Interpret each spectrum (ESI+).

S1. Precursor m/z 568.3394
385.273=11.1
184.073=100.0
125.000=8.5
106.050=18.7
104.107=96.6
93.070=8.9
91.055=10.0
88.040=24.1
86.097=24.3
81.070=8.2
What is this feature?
Level 3: LPC 22:6 | C30H50NO7P | [M+H]+. The chain is known only by its carbons and double bonds. Retention 5.1 min.
Peak formulas, by exact mass: 385.273 C18H42O6P+; 184.073 C5H15NO4P+; 125.000 C2H6O4P+; 106.050 C3H8NO3+; 104.107 C5H14NO+; 93.070 C7H9+; 91.055 C7H7+; 88.040 C3H6NO2+; 86.097 C5H12N+; 81.070 C6H9+

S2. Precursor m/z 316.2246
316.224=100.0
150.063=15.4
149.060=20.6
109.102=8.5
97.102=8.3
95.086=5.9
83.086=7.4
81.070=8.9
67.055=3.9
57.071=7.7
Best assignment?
Ion formula C18H31NNaO2+; adduct and structure open. This ion alone may not settle the call. Retention 5.1 min.
Peak formulas, by exact mass: 316.224 C18H31NNaO2+ (precursor); 149.060 C9H9O2+; 109.102 C8H13+; 97.102 C7H13+; 95.086 C7H11+; 83.086 C6H11+; 81.070 C6H9+; 67.055 C5H7+; 57.071 C4H9+

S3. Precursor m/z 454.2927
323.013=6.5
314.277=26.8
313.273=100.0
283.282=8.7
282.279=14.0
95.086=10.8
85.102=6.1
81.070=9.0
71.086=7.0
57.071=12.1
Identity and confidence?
[M+H]+ of LPE 16:0, C21H44NO7P (rule-based lipid annotation). Branching and the place of the chain on the backbone are not determined. Retention 5.2 min.
Peak formulas, by exact mass: 282.279 C18H36NO+; 95.086 C7H11+; 85.102 C6H13+; 81.070 C6H9+; 71.086 C5H11+; 57.071 C4H9+

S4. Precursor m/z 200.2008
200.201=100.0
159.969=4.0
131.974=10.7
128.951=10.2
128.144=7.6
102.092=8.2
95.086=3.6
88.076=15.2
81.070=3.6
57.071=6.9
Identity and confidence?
Ion C12H26NO+, likely [M+H]+ of C12H25NO; structure open. Retention 5.2 min.
Peak formulas, by exact mass: 200.201 C12H26NO+ (precursor); 128.144 C8H18N+; 102.092 C5H12NO+; 95.086 C7H11+; 88.076 C4H10NO+; 81.070 C6H9+; 57.071 C4H9+

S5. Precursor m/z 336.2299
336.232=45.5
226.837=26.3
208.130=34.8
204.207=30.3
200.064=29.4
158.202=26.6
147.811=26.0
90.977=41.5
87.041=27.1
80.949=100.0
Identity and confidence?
Not annotated. Retention 5.2 min.

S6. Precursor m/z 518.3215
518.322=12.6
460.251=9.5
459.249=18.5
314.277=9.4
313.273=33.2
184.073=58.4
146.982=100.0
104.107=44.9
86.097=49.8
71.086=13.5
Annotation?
[M+Na]+ of C24H50NO7P. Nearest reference: LPC 16:0; the fit is partial. Branching and the place of the chain on the backbone are not determined. Belongs to lysophosphatidylcholine. Retention 5.2 min.
Peak formulas, by exact mass: 518.322 C24H50NNaO7P+ (precursor); 459.249 C21H41NaO7P+; 146.982 C2H5NaO4P+; 104.107 C5H14NO+; 86.097 C5H12N+; 71.086 C5H11+

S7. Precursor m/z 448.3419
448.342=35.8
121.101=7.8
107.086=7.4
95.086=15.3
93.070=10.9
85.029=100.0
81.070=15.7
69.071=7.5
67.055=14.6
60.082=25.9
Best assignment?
Lipid CAR 20:4 (C27H45NO4, [M+H]+), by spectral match. The chain is known only by its carbons and double bonds. Compound class: acylcarnitine. Retention 5.3 min.
Peak formulas, by exact mass: 448.342 C27H46NO4+ (precursor); 121.101 C9H13+; 107.086 C8H11+; 95.086 C7H11+; 93.070 C7H9+; 85.029 C4H5O2+; 81.070 C6H9+; 69.071 C5H9+; 67.055 C5H7+; 60.082 C3H10N+

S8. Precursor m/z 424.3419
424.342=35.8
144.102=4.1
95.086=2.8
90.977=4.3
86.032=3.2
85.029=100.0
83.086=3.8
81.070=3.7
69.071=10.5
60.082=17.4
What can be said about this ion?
Ion formula C25H46NO4+; adduct and structure open. Class: Fatty Acyls. Retention 5.3 min.
Peak formulas, by exact mass: 424.342 C25H46NO4+ (precursor); 144.102 C7H14NO2+; 85.029 C4H5O2+; 69.071 C5H9+; 60.082 C3H10N+

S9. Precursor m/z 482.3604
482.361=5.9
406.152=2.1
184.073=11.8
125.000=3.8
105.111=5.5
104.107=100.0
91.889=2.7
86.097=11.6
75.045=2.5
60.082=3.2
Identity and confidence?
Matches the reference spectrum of LPC O-16:0: C24H52NO6P, ion [M+H]+. The spectrum gives chain length, not branching or attachment site. Belongs to ether lysophosphatidylcholine. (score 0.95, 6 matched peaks). Retention 5.4 min.
Peak formulas, by exact mass: 482.361 C24H53NO6P+ (precursor); 184.073 C5H15NO4P+; 125.000 C2H6O4P+; 104.107 C5H14NO+; 86.097 C5H12N+; 75.045 C3H7O2+; 60.082 C3H10N+

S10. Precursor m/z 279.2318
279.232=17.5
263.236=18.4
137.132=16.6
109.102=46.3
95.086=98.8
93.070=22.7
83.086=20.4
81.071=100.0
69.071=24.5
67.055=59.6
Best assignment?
Ion formula C18H31O2+; adduct and structure open. Class: Fatty Acyls. Retention 5.4 min.
Peak formulas, by exact mass: 279.232 C18H31O2+ (precursor); 137.132 C10H17+; 109.102 C8H13+; 95.086 C7H11+; 93.070 C7H9+; 83.086 C6H11+; 81.071 C6H9+; 69.071 C5H9+; 67.055 C5H7+

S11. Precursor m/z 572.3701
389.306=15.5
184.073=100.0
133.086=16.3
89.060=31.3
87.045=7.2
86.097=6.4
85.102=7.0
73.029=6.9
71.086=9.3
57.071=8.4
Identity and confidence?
[M+H]+ of LPC 22:4, C30H54NO7P (rule-based lipid annotation). Double-bond position and branching are not determined. Retention 5.4 min.
Peak formulas, by exact mass: 389.306 C25H41O3+; 184.073 C5H15NO4P+; 87.045 C4H7O2+; 86.097 C5H12N+; 85.102 C6H13+; 73.029 C3H5O2+; 71.086 C5H11+; 57.071 C4H9+

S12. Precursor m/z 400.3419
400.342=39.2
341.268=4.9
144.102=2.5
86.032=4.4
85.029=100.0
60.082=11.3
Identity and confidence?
Ion formula C23H46NO4+; adduct and structure open. Class: Fatty Acyls. Retention 5.5 min.
Peak formulas, by exact mass: 400.342 C23H46NO4+ (precursor); 85.029 C4H5O2+; 60.082 C3H10N+

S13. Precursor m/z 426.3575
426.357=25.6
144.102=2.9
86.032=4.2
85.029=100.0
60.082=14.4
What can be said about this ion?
Ion formula C25H48NO4+; adduct and structure open. Class: Fatty Acyls. Retention 5.6 min.
Peak formulas, by exact mass: 426.357 C25H48NO4+ (precursor); 85.029 C4H5O2+; 60.082 C3H10N+

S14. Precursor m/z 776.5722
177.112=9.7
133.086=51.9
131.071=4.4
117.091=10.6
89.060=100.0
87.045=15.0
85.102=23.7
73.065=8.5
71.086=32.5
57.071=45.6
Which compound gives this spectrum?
Ion C38H82NO14+, likely [M+NH4]+ of C38H78O14; structure open. Class: Organooxygen compounds. Retention 5.6 min.
Chance of each structure for C38H78O14 [M+NH4]+: CCCCCCCCCCCCOCCOCCOCCOCCOCCOCCOCCOCCOCCOCCOCCOCCOCCO, p=0.47; other, p=0.53
Peak formulas, by exact mass: 177.112 C8H17O4+; 133.086 C6H13O3+; 131.071 C6H11O3+; 117.091 C6H13O2+; 89.060 C4H9O2+; 87.045 C4H7O2+; 85.102 C6H13+; 73.065 C4H9O+; 71.086 C5H11+; 57.071 C4H9+

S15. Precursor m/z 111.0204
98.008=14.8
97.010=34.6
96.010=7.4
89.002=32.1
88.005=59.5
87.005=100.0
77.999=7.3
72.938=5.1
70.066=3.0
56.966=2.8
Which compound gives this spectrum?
Not annotated. Retention 5.6 min.

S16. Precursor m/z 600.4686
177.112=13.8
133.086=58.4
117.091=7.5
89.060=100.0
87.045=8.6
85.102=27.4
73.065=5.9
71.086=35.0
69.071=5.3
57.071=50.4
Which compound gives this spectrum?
Putatively Polidocanol (C30H62O10, [M+NH4]+): CCCCCCCCCCCCOCCOCCOCCOCCOCCOCCOCCOCCOCCO Chain, branch and double-bond positions are not determined. Belongs to Organooxygen compounds. Retention 5.6 min.
Peak formulas, by exact mass: 177.112 C8H17O4+; 133.086 C6H13O3+; 117.091 C6H13O2+; 89.060 C4H9O2+; 87.045 C4H7O2+; 85.102 C6H13+; 73.065 C4H9O+; 71.086 C5H11+; 69.071 C5H9+; 57.071 C4H9+

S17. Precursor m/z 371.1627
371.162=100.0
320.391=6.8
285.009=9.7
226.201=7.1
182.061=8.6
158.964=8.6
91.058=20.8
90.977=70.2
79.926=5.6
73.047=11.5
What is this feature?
No annotation. Retention 5.7 min.

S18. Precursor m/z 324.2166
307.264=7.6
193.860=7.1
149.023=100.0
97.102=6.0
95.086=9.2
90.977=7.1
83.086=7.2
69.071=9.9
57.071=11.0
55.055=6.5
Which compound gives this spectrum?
Ion C18H30NO4+, likely [M+NH4]+ of C18H26O4; structure open. Class: Benzene and substituted derivatives. Retention 5.8 min.
Chance of each structure for C18H26O4 [M+NH4]+: Dipentyl phthalate, CCCCCOC(=O)c1ccccc1C(=O)OCCCCC, p=0.14; Monoisodecyl phthalate, CC(C)CCCCCCCOC(=O)c1ccccc1C(=O)O, p=0.03; other, p=0.83
Peak formulas, by exact mass: 149.023 C8H5O3+; 97.102 C7H13+; 95.086 C7H11+; 83.086 C6H11+; 69.071 C5H9+; 57.071 C4H9+; 55.055 C4H7+

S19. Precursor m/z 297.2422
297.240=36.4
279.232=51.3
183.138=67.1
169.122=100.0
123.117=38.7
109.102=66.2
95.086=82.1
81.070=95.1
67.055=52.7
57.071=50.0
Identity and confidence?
Ion formula C18H33O3+; adduct and structure open. Retention 5.8 min.
Peak formulas, by exact mass: 297.240 C18H33O3+ (precursor); 279.232 C18H31O2+; 183.138 C11H19O2+; 169.122 C10H17O2+; 123.117 C9H15+; 109.102 C8H13+; 95.086 C7H11+; 81.070 C6H9+; 67.055 C5H7+; 57.071 C4H9+

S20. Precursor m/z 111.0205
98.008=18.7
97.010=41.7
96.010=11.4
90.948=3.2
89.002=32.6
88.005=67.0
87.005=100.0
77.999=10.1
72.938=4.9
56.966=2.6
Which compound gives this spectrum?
Unknown. Retention 5.8 min.

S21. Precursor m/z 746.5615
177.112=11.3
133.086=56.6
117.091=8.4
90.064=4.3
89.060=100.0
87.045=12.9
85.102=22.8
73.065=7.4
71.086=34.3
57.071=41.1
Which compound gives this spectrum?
Ion C37H80NO13+, likely [M+NH4]+ of C37H76O13; structure open. Class: Organooxygen compounds. Retention 5.9 min.
Chance of each structure for C37H76O13 [M+NH4]+: CCCCCCCCCCCCCOCCOCCOCCOCCOCCOCCOCCOCCOCCOCCOCCOCCO, p=0.30; CC(C)CCCCCCCCCCOCCOCCOCCOCCOCCOCCOCCOCCOCCOCCOCCOCCO, p=0.06; other, p=0.64
Peak formulas, by exact mass: 177.112 C8H17O4+; 133.086 C6H13O3+; 117.091 C6H13O2+; 89.060 C4H9O2+; 87.045 C4H7O2+; 85.102 C6H13+; 73.065 C4H9O+; 71.086 C5H11+; 57.071 C4H9+

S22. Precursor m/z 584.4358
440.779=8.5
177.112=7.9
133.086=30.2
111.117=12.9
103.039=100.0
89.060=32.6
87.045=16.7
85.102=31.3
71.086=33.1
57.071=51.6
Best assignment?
Ion C29H62NO10+, likely [M+NH4]+ of C29H58O10; structure open. Class: Carboxylic acids and derivatives. Retention 6.0 min.
Chance of each structure for C29H58O10 [M+NH4]+: CCCCCCCCCCCCCOCCOCCOCCOCCOCCOCCOCCOCC(=O)O, p=0.50; other, p=0.50
Peak formulas, by exact mass: 177.112 C8H17O4+; 133.086 C6H13O3+; 111.117 C8H15+; 103.039 C4H7O3+; 89.060 C4H9O2+; 87.045 C4H7O2+; 85.102 C6H13+; 71.086 C5H11+; 57.071 C4H9+

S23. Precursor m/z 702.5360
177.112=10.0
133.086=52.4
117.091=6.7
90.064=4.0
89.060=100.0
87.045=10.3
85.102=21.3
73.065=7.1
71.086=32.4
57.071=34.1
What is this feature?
Ion C35H76NO12+, likely [M+NH4]+ of C35H72O12; structure open. Class: Organooxygen compounds. Retention 6.0 min.
Chance of each structure for C35H72O12 [M+NH4]+: CCCCCCCCCCCCCOCCOCCOCCOCCOCCOCCOCCOCCOCCOCCOCCO, p=0.30; CC(C)CCCCCCCCCCOCCOCCOCCOCCOCCOCCOCCOCCOCCOCCOCCO, p=0.08; other, p=0.62
Peak formulas, by exact mass: 177.112 C8H17O4+; 133.086 C6H13O3+; 117.091 C6H13O2+; 89.060 C4H9O2+; 87.045 C4H7O2+; 85.102 C6H13+; 73.065 C4H9O+; 71.086 C5H11+; 57.071 C4H9+

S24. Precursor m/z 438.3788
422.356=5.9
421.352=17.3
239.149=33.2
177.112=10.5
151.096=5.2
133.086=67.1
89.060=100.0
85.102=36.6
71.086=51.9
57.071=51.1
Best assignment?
Ion C23H52NO6+, likely [M+NH4]+ of C23H48O6; structure open. Class: Organooxygen compounds. Retention 6.0 min.
Chance of each structure for C23H48O6 [M+NH4]+: 2-[2-[2-[2-(2-tridecoxyethoxy)ethoxy]ethoxy]ethoxy]ethanol, CCCCCCCCCCCCCOCCOCCOCCOCCOCCO, p=0.30; other, p=0.70
Peak formulas, by exact mass: 421.352 C23H49O6+; 239.149 C10H23O6+; 151.096 C6H15O4+; 85.102 C6H13+; 71.086 C5H11+; 57.071 C4H9+

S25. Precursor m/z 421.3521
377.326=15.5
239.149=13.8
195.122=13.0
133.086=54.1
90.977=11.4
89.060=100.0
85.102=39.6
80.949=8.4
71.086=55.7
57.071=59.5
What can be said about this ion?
Ion C23H49O6+, likely [M+H]+ of C23H48O6; structure open. Class: Organooxygen compounds. Retention 6.0 min.
Chance of each structure for C23H48O6 [M+H]+: 2-[2-[2-[2-(2-tridecoxyethoxy)ethoxy]ethoxy]ethoxy]ethanol, CCCCCCCCCCCCCOCCOCCOCCOCCOCCO, p=0.48; other, p=0.52
Peak formulas, by exact mass: 377.326 C21H45O5+; 239.149 C10H23O6+; 195.122 C8H19O5+; 85.102 C6H13+; 71.086 C5H11+; 57.071 C4H9+

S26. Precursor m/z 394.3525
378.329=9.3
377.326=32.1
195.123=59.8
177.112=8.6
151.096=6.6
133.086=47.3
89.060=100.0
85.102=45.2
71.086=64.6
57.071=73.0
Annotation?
Ion C21H48NO5+, likely [M+NH4]+ of C21H44O5; structure open. Class: Organooxygen compounds. Retention 6.0 min.
Chance of each structure for C21H44O5 [M+NH4]+: 2-[2-[2-(2-tridecoxyethoxy)ethoxy]ethoxy]ethanol, CCCCCCCCCCCCCOCCOCCOCCOCCO, p=0.30; 2-[2-[2-[2-(11-methyldodecoxy)ethoxy]ethoxy]ethoxy]ethanol, CC(C)CCCCCCCCCCOCCOCCOCCOCCO, p=0.05; other, p=0.65
Peak formulas, by exact mass: 377.326 C21H45O5+; 195.123 C8H19O5+; 151.096 C6H15O4+; 85.102 C6H13+; 71.086 C5H11+; 57.071 C4H9+

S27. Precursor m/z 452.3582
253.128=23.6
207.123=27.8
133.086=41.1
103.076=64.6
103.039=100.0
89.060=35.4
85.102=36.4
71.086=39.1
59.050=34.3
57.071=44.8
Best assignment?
Ion C23H50NO7+, likely [M+NH4]+ of C23H46O7; structure open. Class: Carboxylic acids and derivatives. Retention 6.1 min.
Chance of each structure for C23H46O7 [M+NH4]+: CCCCCCCCCCCCCOCCOCCOCCOCCOCC(=O)O, p=0.30; CCCCCCCCCCCCCOC(=O)COCCOCCOCCOCCO, p=0.18; other, p=0.52
Peak formulas, by exact mass: 253.128 C10H21O7+; 207.123 C9H19O5+; 133.086 C6H13O3+; 103.076 C5H11O2+; 103.039 C4H7O3+; 89.060 C4H9O2+; 85.102 C6H13+; 71.086 C5H11+; 59.050 C3H7O+; 57.071 C4H9+

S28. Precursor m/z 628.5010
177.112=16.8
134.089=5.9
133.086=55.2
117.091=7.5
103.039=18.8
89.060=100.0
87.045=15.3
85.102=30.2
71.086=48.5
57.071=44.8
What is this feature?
Ion C32H70NO10+, likely [M+NH4]+ of C32H66O10; structure open. Class: Organooxygen compounds. Retention 6.1 min.
Chance of each structure for C32H66O10 [M+NH4]+: CCCCCCCCCCCCCCOCCOCCOCCOCCOCCOCCOCCOCCOCCO, p=0.50; other, p=0.50
Peak formulas, by exact mass: 177.112 C8H17O4+; 133.086 C6H13O3+; 117.091 C6H13O2+; 103.039 C4H7O3+; 89.060 C4H9O2+; 87.045 C4H7O2+; 85.102 C6H13+; 71.086 C5H11+; 57.071 C4H9+

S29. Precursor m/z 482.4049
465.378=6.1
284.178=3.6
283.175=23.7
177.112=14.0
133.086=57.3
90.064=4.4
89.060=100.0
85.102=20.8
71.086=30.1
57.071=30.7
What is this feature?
Ion C25H56NO7+, likely [M+NH4]+ of C25H52O7; structure open. Class: Organooxygen compounds. Retention 6.1 min.
Chance of each structure for C25H52O7 [M+NH4]+: CCCCCCCCCCCCCOCCOCCOCCOCCOCCOCCO, p=0.30; CC(C)CCCCCCCCCCOCCOCCOCCOCCOCCOCCO, p=0.11; other, p=0.59
Peak formulas, by exact mass: 465.378 C25H53O7+; 283.175 C12H27O7+; 85.102 C6H13+; 71.086 C5H11+; 57.071 C4H9+

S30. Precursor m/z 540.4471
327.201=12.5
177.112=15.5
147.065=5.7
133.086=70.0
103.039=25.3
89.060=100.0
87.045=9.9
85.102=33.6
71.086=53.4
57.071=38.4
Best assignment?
Ion C28H62NO8+, likely [M+NH4]+ of C28H58O8; structure open. Class: Organooxygen compounds. Retention 6.1 min.
Chance of each structure for C28H58O8 [M+NH4]+: CCCCCCCCCCCCCCOCCOCCOCCOCCOCCOCCOCCO, p=0.48; other, p=0.52
Peak formulas, by exact mass: 147.065 C6H11O4+; 103.039 C4H7O3+; 87.045 C4H7O2+; 85.102 C6H13+; 71.086 C5H11+; 57.071 C4H9+

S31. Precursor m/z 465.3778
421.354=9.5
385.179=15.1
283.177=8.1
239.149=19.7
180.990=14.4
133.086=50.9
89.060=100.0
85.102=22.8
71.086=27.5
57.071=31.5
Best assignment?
Ion C25H53O7+, likely [M+H]+ of C25H52O7; structure open. Class: Organooxygen compounds. Retention 6.1 min.
Chance of each structure for C25H52O7 [M+H]+: CCCCCCCCCCCCCOCCOCCOCCOCCOCCOCCO, p=0.30; CC(C)CCCCCCCCCCOCCOCCOCCOCCOCCOCCO, p=0.12; other, p=0.58
Peak formulas, by exact mass: 421.354 C23H49O6+; 239.149 C10H23O6+; 85.102 C6H13+; 71.086 C5H11+; 57.071 C4H9+

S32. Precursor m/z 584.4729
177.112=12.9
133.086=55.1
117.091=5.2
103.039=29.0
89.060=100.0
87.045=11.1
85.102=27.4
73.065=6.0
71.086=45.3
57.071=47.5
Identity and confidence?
Ion C30H66NO9+, likely [M+NH4]+ of C30H62O9; structure open. Class: Organooxygen compounds. Retention 6.2 min.
Chance of each structure for C30H62O9 [M+NH4]+: CCCCCCCCCCCCCCOCCOCCOCCOCCOCCOCCOCCOCCO, p=0.50; other, p=0.50
Peak formulas, by exact mass: 177.112 C8H17O4+; 133.086 C6H13O3+; 117.091 C6H13O2+; 103.039 C4H7O3+; 89.060 C4H9O2+; 87.045 C4H7O2+; 85.102 C6H13+; 73.065 C4H9O+; 71.086 C5H11+; 57.071 C4H9+

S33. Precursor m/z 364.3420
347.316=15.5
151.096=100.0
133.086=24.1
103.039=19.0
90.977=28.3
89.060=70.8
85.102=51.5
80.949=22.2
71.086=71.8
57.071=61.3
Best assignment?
Ion C20H46NO4+, likely [M+NH4]+ of C20H42O4; structure open. Class: Organooxygen compounds. Retention 6.3 min.
Chance of each structure for C20H42O4 [M+NH4]+: 2-[2-(2-tetradecoxyethoxy)ethoxy]ethanol, CCCCCCCCCCCCCCOCCOCCOCCO, p=0.44; other, p=0.56
Peak formulas, by exact mass: 347.316 C20H43O4+; 151.096 C6H15O4+; 103.039 C4H7O3+; 85.102 C6H13+; 71.086 C5H11+; 57.071 C4H9+

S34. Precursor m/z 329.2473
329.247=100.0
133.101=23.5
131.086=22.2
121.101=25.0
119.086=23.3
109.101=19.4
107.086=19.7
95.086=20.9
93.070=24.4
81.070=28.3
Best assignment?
Ion formula C22H33O2+; adduct and structure open. Class: Fatty Acyls. Retention 6.5 min.
Peak formulas, by exact mass: 329.247 C22H33O2+ (precursor); 133.101 C10H13+; 131.086 C10H11+; 121.101 C9H13+; 119.086 C9H11+; 109.101 C8H13+; 107.086 C8H11+; 95.086 C7H11+; 93.070 C7H9+; 81.070 C6H9+

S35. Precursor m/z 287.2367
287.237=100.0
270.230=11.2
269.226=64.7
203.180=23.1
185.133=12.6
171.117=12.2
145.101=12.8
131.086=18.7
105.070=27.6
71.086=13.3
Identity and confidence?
Ion formula C20H31O+; adduct and structure open. Retention 6.6 min.
Peak formulas, by exact mass: 287.237 C20H31O+ (precursor); 269.226 C20H29+; 203.180 C15H23+; 185.133 C14H17+; 171.117 C13H15+; 145.101 C11H13+; 131.086 C10H11+; 105.070 C8H9+; 71.086 C5H11+

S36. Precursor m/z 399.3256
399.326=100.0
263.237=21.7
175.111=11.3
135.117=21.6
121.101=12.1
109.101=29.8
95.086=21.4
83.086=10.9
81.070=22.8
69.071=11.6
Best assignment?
Ion formula C27H43O2+; adduct and structure open. Retention 6.6 min.
Peak formulas, by exact mass: 399.326 C27H43O2+ (precursor); 263.237 C18H31O+; 175.111 C12H15O+; 135.117 C10H15+; 121.101 C9H13+; 109.101 C8H13+; 95.086 C7H11+; 83.086 C6H11+; 81.070 C6H9+; 69.071 C5H9+

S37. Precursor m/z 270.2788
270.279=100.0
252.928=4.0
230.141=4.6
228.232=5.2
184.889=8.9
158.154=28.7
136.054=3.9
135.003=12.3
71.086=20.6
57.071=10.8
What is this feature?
Ion C17H36NO+, likely [M+H]+ of C17H35NO; structure open. Retention 6.6 min.
Chance of each structure for C17H35NO [M+H]+: N-octylnonanamide, CCCCCCCCNC(=O)CCCCCCCC, p=0.14; N,N-bis(2-ethylhexyl)formamide, CCCCC(CC)CN(C=O)CC(CC)CCCC, p=0.12; N,N-dioctylformamide, CCCCCCCCN(C=O)CCCCCCCC, p=0.04; 7-methyl-N-octyloctanamide, CCCCCCCCNC(=O)CCCCCC(C)C, p=0.04; other, p=0.66
Peak formulas, by exact mass: 270.279 C17H36NO+ (precursor); 228.232 C14H30NO+; 158.154 C9H20NO+; 71.086 C5H11+; 57.071 C4H9+

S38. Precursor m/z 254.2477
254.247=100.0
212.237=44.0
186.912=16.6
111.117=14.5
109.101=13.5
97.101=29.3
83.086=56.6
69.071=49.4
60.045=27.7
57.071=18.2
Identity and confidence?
Ion formula C16H32NO+; adduct and structure open. Retention 6.6 min.
Chance of each structure for C16H31NO [M+H]+: N-[(E)-tetradec-2-enyl]acetamide, CCCCCCCCCCCC=CCNC(C)=O, p=0.22; other, p=0.78
Peak formulas, by exact mass: 254.247 C16H32NO+ (precursor); 212.237 C14H30N+; 111.117 C8H15+; 109.101 C8H13+; 97.101 C7H13+; 83.086 C6H11+; 69.071 C5H9+; 60.045 C2H6NO+; 57.071 C4H9+

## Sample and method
Species: Homo sapiens
MS platform: Q Exactive
Study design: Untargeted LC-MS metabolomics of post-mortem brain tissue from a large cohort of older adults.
Material: brain tissue
Data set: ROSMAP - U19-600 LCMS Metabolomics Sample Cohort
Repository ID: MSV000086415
